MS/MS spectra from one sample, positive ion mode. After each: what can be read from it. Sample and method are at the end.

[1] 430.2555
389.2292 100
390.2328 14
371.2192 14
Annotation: Ion formula C23H37NNaO5+; adduct and structure open. This ion alone may not settle the call. RT 3.4 min.
Peak assignments: 389.2292 C21H34NaO5+ (C2H3N lost); 371.2192 C21H32NaO4+ (C2H5NO lost)

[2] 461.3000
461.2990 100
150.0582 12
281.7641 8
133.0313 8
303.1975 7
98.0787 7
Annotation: Unassigned. RT 3.5 min.

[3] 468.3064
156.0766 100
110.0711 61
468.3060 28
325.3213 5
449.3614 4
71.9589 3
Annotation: Ion formula C24H42N3O6+; adduct and structure open. Likely class: Carboxylic acids and derivatives. RT 3.6 min.
Structure candidates for C24H41N3O6 [M+H]+, most likely first: CCCCCCCCC1OOC(CCCCCCCC(=O)NC(Cc2cnc[nH]2)C(=O)O)O1 (in silico) 0.10; something else 0.90
Peak assignments: 468.3060 C24H42N3O6+ (precursor); 156.0766 C6H10N3O2+; 110.0711 C5H8N3+

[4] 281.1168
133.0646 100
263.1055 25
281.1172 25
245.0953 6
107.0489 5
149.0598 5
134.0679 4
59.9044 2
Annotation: Ion formula C18H17O3+; adduct and structure open. Likely class: Furanoid lignans. RT 3.6 min.
Structure candidates for C18H18O4 [M+H-H2O]+, most likely first: Enterolactone, O=C1OCC(Cc2cccc(O)c2)C1Cc1cccc(O)c1 0.30; something else 0.70
Peak assignments: 281.1172 C18H17O3+ (precursor); 263.1055 C18H15O2+ (H2O lost); 245.0953 C18H13O+ (2 H2O lost); 149.0598 C9H9O2+; 133.0646 C9H9O+; 107.0489 C7H7O+

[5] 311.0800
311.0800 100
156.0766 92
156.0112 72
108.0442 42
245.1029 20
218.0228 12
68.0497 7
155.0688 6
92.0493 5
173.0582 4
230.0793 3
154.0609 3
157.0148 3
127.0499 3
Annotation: [M+H]+ of Sulfadimethoxine (C12H14N4O4S); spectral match. COc1cc(NS(=O)(=O)c2ccc(N)cc2)nc(OC)n1 Alternative with the same formula: Sulfadoxine (COc1ncnc(NS(=O)(=O)c2ccc(N)cc2)c1OC). Class: Benzene and substituted derivatives. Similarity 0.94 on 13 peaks. RT 3.6 min.
Peak assignments: 311.0800 C12H15N4O4S+ (precursor); 245.1029 C12H13N4O2+ (H2O2S lost); 218.0228 C6H8N3O4S+ (C6H7N lost); 156.0766 C6H10N3O2+; 156.0112 C6H6NO2S+; 154.0609 C6H8N3O2+; 127.0499 C5H7N2O2+; 108.0442 C6H6NO+; 92.0493 C6H6N+

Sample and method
Organism or sample type: Rattus
Mass spectrometer: Q Exactive
Preparation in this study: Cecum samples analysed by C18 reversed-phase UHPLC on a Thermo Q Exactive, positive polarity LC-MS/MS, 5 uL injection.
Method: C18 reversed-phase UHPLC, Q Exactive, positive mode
Material: cecum
Study: SEED - Rat Cecum
Keywords: SEED, CMI, rat, cecum
Repository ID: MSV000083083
